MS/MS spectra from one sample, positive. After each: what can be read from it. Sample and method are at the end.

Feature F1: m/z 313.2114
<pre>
• '60.0438','9.43' C2H6NO+
• '87.0550','6.52' C3H7N2O+
• '100.0752','100.00' C5H10NO+
• '111.1155','7.62' C8H15+
• '130.0863','12.98' C6H12NO2+
• '139.1114','64.26' C9H15O+
• '140.0702','23.85' C7H10NO2+
• '140.1140','6.02'
• '156.1370','25.02' C9H18NO+
• '158.0803','13.85' C7H12NO3+
</pre>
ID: The ion is C16H29N2O4+. Estimated probability 0.99. Observed at 6.5 min.

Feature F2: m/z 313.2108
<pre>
• '60.0438','6.25' C2H6NO+
• '72.0812','6.74' C4H10N+
• '100.0750','100.00' C5H10NO+
• '111.1162','14.59' C8H15+
• '130.0849','15.14' C6H12NO2+
• '139.1111','61.08' C9H15O+
• '140.0707','27.51' C7H10NO2+
• '156.1378','25.68' C9H18NO+
• '158.0812','11.15' C7H12NO3+
• '225.1598','5.33'
</pre>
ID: The ion is C16H29N2O4+. Estimated probability 0.99. Observed at 6.6 min.

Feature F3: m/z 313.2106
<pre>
• '60.0442','8.26' C2H6NO+
• '82.0658','7.10'
• '100.0751','100.00' C5H10NO+
• '111.1167','7.82' C8H15+
• '130.0849','13.18' C6H12NO2+
• '139.1114','50.59' C9H15O+
• '140.0700','16.38' C7H10NO2+
• '156.1383','35.94' C9H18NO+
• '158.0813','6.96' C7H12NO3+
• '225.1581','9.28' C12H21N2O2+ (C4H8O2 lost)
</pre>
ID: The ion is C16H29N2O4+. Estimated probability 0.99. Observed at 6.6 min.

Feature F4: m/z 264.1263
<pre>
• '69.0700','2.05'
• '107.0341','1.55'
• '123.0653','1.63'
• '148.0616','12.57' C6H6N5+
• '164.0142','6.88'
• '179.0360','4.31'
• '196.0642','100.00' C7H10N5S+ (C5H8 lost)
• '197.0663','5.08'
• '198.0598','1.78'
• '264.1261','16.80' precursor
</pre>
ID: Ion C12H18N5S+, likely [M+H]+ of C12H17N5S; structure open. Class: Imidazopyrimidines. Estimated probability 0.99. Observed at 6.6 min.
Structure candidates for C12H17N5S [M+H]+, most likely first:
- CSc1nc(NCC=C(C)C)c2ncn(C)c2n1: 0.48
- CSc1nc(NCC=C(C)C)c2c(ncn2C)n1: 0.05
- CSc1nc(NCC=C(C)C)c2n[nH]c(C)c2n1: 0.03
- CSc1nc(NCC=C(C)C)c2[nH]c(C)nc2n1 (in silico): 0.03
- none of these: 0.41

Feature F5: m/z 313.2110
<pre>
• '60.0439','8.40' C2H6NO+
• '72.0797','5.80' C4H10N+
• '100.0753','100.00' C5H10NO+
• '111.1157','10.72' C8H15+
• '130.0857','13.07' C6H12NO2+
• '139.1112','57.23' C9H15O+
• '140.0702','22.53' C7H10NO2+
• '156.1380','24.71' C9H18NO+
• '158.0805','10.83' C7H12NO3+
• '225.1599','7.68'
</pre>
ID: The ion is C16H29N2O4+. Estimated probability 0.99. Observed at 6.6 min.

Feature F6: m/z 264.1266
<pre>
• '69.0703','1.58'
• '121.0508','1.46'
• '123.0656','1.73'
• '148.0611','13.02' C6H6N5+
• '164.0141','6.93'
• '179.0382','3.55'
• '196.0642','100.00' C7H10N5S+ (C5H8 lost)
• '197.0665','6.95'
• '198.0610','2.72'
• '264.1267','24.44' precursor
</pre>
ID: Ion C12H18N5S+, likely [M+H]+ of C12H17N5S; structure open. Class: Imidazopyrimidines. Estimated probability 0.99. Observed at 6.6 min.
Structure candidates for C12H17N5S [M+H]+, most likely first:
- CSc1nc(NCC=C(C)C)c2ncn(C)c2n1: 0.48
- CSc1nc(NCC=C(C)C)c2c(ncn2C)n1: 0.05
- CSc1nc(NCC=C(C)C)c2n[nH]c(C)c2n1: 0.03
- CSc1nc(NCC=C(C)C)c2[nH]c(C)nc2n1 (in silico): 0.03
- none of these: 0.41

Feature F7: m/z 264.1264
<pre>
• '69.0694','3.22'
• '80.0256','1.62'
• '121.0529','1.70'
• '148.0611','18.05' C6H6N5+
• '164.0142','6.72'
• '179.0388','3.55'
• '196.0641','100.00' C7H10N5S+ (C5H8 lost)
• '197.0670','4.67'
• '198.0594','1.10'
• '264.1264','21.80' precursor
</pre>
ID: Ion C12H18N5S+, likely [M+H]+ of C12H17N5S; structure open. Class: Imidazopyrimidines. Estimated probability 0.99. Observed at 6.7 min.
Structure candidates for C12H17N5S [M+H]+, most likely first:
- CSc1nc(NCC=C(C)C)c2ncn(C)c2n1: 0.48
- CSc1nc(NCC=C(C)C)c2c(ncn2C)n1: 0.05
- CSc1nc(NCC=C(C)C)c2n[nH]c(C)c2n1: 0.03
- CSc1nc(NCC=C(C)C)c2[nH]c(C)nc2n1 (in silico): 0.03
- none of these: 0.41

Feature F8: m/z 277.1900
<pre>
• '104.0492','5.87' C7H6N+
• '129.0436','1.25'
• '130.0284','2.30'
• '147.0547','30.71' C8H7N2O+
• '203.1170','100.00' C12H15N2O+ (C4H10O lost)
• '204.1206','7.29'
• '259.1797','6.86' C16H23N2O+ (H2O lost)
• '277.1906','31.54' precursor
</pre>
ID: Ion C16H25N2O2+, likely [M+H]+ of C16H24N2O2; structure open. Estimated probability 0.99. Observed at 6.9 min.
Structure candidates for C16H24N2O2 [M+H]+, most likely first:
- CCCCN(CCCC)C(=N)c1ccccc1C(=O)O (in silico): 0.14
- CCCCN(C=Nc1ccccc1C(=O)O)CCCC (in silico): 0.05
- 3,3-dibutoxyisoindol-1-amine, CCCCOC1(OCCCC)N=C(N)c2ccccc21: 0.04
- none of these: 0.77

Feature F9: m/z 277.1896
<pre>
• '104.0491','5.27' C7H6N+
• '129.0447','4.21' C8H5N2+
• '130.0269','3.55'
• '130.1591','2.29'
• '147.0543','31.42' C8H7N2O+
• '148.0595','1.64'
• '203.1169','100.00' C12H15N2O+ (C4H10O lost)
• '204.1198','11.65'
• '259.1786','6.43' C16H23N2O+ (H2O lost)
• '277.1895','38.65' precursor
</pre>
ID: Ion C16H25N2O2+, likely [M+H]+ of C16H24N2O2; structure open. Estimated probability 0.99. Observed at 6.9 min.
Structure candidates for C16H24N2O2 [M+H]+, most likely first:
- CCCCN(CCCC)C(=N)c1ccccc1C(=O)O (in silico): 0.14
- CCCCN(C=Nc1ccccc1C(=O)O)CCCC (in silico): 0.05
- 3,3-dibutoxyisoindol-1-amine, CCCCOC1(OCCCC)N=C(N)c2ccccc21: 0.04
- none of these: 0.77

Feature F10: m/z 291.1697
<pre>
• '122.0601','13.94' C7H8NO+
• '132.0434','13.31' C8H6NO+
• '146.0602','17.87' C9H8NO+
• '158.0594','29.39' C10H8NO+
• '159.0665','15.33' C10H9NO+•
• '228.1345','18.63'
• '256.1322','100.00' C16H18NO2+ (H2O + NH3 lost)
• '257.1364','13.68'
• '274.1427','81.88' C16H20NO3+ (NH3 lost)
• '275.1510','9.12'
</pre>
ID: The ion is C16H23N2O3+. Estimated probability 1.00. Observed at 6.9 min.

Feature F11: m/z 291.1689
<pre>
• '120.0426','7.59'
• '130.0642','8.87' C9H8N+
• '132.0446','9.26' C8H6NO+
• '146.0593','27.17' C9H8NO+
• '158.0600','21.17' C10H8NO+
• '228.1362','24.66' C15H18NO+ (CH5NO2 lost)
• '256.1320','100.00' C16H18NO2+ (H2O + NH3 lost)
• '257.1356','8.12'
• '274.1425','71.19' C16H20NO3+ (NH3 lost)
• '275.1451','11.38'
</pre>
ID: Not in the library, but it fragments like Microsphaerone C 120103 (NC(=O)c1c[nH]c(C=CCCCCCCCCC(=O)O)cc1=O) offset by -30.0106 = -CH2O. 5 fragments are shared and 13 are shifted. Ion C16H23N2O3+, neutral C16H22N2O3. Treat the relationship as a lead only. Observed at 6.9 min.

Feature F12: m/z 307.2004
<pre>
• '81.0692','1.19'
• '95.0126','2.72'
• '95.0846','1.38'
• '96.0439','100.00' C5H6NO+
• '97.0476','4.14'
• '109.1007','11.72' C8H13+
• '135.1155','3.47'
• '138.0544','1.07'
• '153.1268','5.37' C10H17O+
• '155.0809','16.38' C7H11N2O2+
</pre>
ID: Best ion formula, uncertain: C17H27N2O3+. Estimated probability 0.57. Observed at 6.9 min.

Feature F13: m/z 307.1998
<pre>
• '67.0531','1.16'
• '81.0693','2.89'
• '95.0110','1.89'
• '96.0437','100.00' C5H6NO+
• '97.0465','2.98'
• '109.1004','12.96' C8H13+
• '135.1156','3.86'
• '153.1266','5.97' C10H17O+
• '155.0812','13.66' C7H11N2O2+
• '156.0848','1.80'
</pre>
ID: Best ion formula, uncertain: C17H27N2O3+. Estimated probability 0.57. Observed at 7.0 min.

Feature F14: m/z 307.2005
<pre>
• '67.0540','3.94'
• '96.0442','100.00' C5H6NO+
• '97.0475','2.87'
• '109.1004','10.88' C8H13+
• '135.1151','3.07'
• '153.1271','3.34'
• '155.0809','16.94' C7H11N2O2+
• '172.9959','2.87'
</pre>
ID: Best ion formula, uncertain: C17H27N2O3+. Estimated probability 0.57. Observed at 7.0 min.

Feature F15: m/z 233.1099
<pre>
• '55.0542','1.60' C4H7+
• '80.0498','1.21' C5H6N+
• '83.0845','1.79' C6H11+ (*C1CCCCC1)
• '92.0490','2.84' C6H6N+
• '109.0102','16.05' C6H5S+
• '124.0208','6.29' C6H6NS+
• '151.0318','100.00' C7H7N2S+ (*Nc1nc2ccccc2s1)
• '152.0342','4.78'
• '153.0292','1.22'
• '233.1097','57.18' precursor
</pre>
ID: C13H16N2S, seen as [M+H]+. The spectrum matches N-Cyclohexyl-1,3-benzothiazol-2-amine, N(c1nc2ccccc2s1)C1CCCCC1 (MSI level 2). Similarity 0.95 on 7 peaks. Observed at 7.1 min.

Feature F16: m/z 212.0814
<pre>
• '70.0654','5.32'
• '98.0593','4.66'
• '114.0911','7.10'
• '140.0489','81.93' C10H6N+ (C2H4N2O lost)
• '141.0549','3.88'
• '166.0526','4.77'
• '167.0611','26.61'
• '168.0621','5.10'
• '185.0703','100.00' C11H9N2O+ (HCN lost)
• '186.0748','3.77'
</pre>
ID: Ion C12H10N3O+, likely [M+H]+ of C12H9N3O; structure open. Estimated probability 0.99. Observed at 7.1 min.
Structure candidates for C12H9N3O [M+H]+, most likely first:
- 9H-Pyrido[3,4-b]indole-1-carboxamide, NC(=O)c1nccc2c1[nH]c1ccccc12: 0.32
- 9H-pyrido[3,4-b]indole-3-carboxamide, NC(=O)c1cc2c(cn1)[nH]c1ccccc12: 0.11
- 1H-indeno[1,2-b]pyrazine-2-carboxamide, NC(=O)c1cnc2c3ccccc3cc-2[nH]1: 0.05
- none of these: 0.52

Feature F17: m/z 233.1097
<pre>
• '55.0541','1.63' C4H7+
• '80.0492','1.35' C5H6N+
• '83.0851','2.30' C6H11+ (*C1CCCCC1)
• '92.0483','2.07' C6H6N+
• '109.0104','12.49' C6H5S+
• '124.0212','6.15' C6H6NS+
• '151.0318','100.00' C7H7N2S+ (*Nc1nc2ccccc2s1)
• '152.0347','4.57'
• '153.0278','1.88'
• '233.1097','59.67' precursor
</pre>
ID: Neutral formula C13H16N2S ([M+H]+); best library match N-Cyclohexyl-1,3-benzothiazol-2-amine, SMILES c1ccc2sc(NC3CCCCC3)nc2c1. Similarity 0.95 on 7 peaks. Observed at 7.2 min.

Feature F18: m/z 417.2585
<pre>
• '109.1009','57.76' C8H13+
• '139.0762','24.98'
• '148.0598','80.57' C5H10NO4+
• '151.0762','25.17'
• '168.1005','23.79' C9H14NO2+
• '187.0961','32.30' C9H15O4+
• '196.1321','51.03' C11H18NO2+
• '204.1223','100.00' C9H18NO4+
• '214.1440','41.72'
• '399.2470','71.63' C20H35N2O6+ (H2O lost)
</pre>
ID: Ion C20H37N2O7+, likely [M+H]+ of C20H36N2O7; structure open. Estimated probability 0.95. Observed at 7.2 min.

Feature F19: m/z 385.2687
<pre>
• '95.0848','2.33'
• '109.1012','30.71' C8H13+
• '144.1380','100.00' C8H18NO+
• '145.1411','7.03'
• '196.1329','4.20' C11H18NO2+
• '214.1437','12.27' C11H20NO3+
• '231.1695','2.64'
• '242.1378','41.94' C12H20NO4+
• '243.1408','3.11'
• '367.2570','2.38'
</pre>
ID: Ion C20H37N2O5+, likely [M+H]+ of C20H36N2O5; structure open. Class: Carboxylic acids and derivatives. Estimated probability 0.97. Observed at 7.2 min.

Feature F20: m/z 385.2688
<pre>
• '109.1007','31.76' C8H13+
• '144.1377','100.00' C8H18NO+
• '145.1410','6.60'
• '196.1322','4.48' C11H18NO2+
• '214.1424','13.93' C11H20NO3+
• '224.1266','2.59'
• '231.1701','2.93'
• '242.1378','48.02' C12H20NO4+
• '243.1416','3.90'
• '367.2574','3.76'
</pre>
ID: Ion C20H37N2O5+, likely [M+H]+ of C20H36N2O5; structure open. Class: Carboxylic acids and derivatives. Estimated probability 0.97. Observed at 7.3 min.

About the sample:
Organism or sample type: Streptomyces sp. BRA-346
Instrument: ESI-qQTOF Impact II
Treatment: ampicillin
Medium: A1 medium
Extract: ethyl acetate crude extract
Dose: 100 ug/ml
Data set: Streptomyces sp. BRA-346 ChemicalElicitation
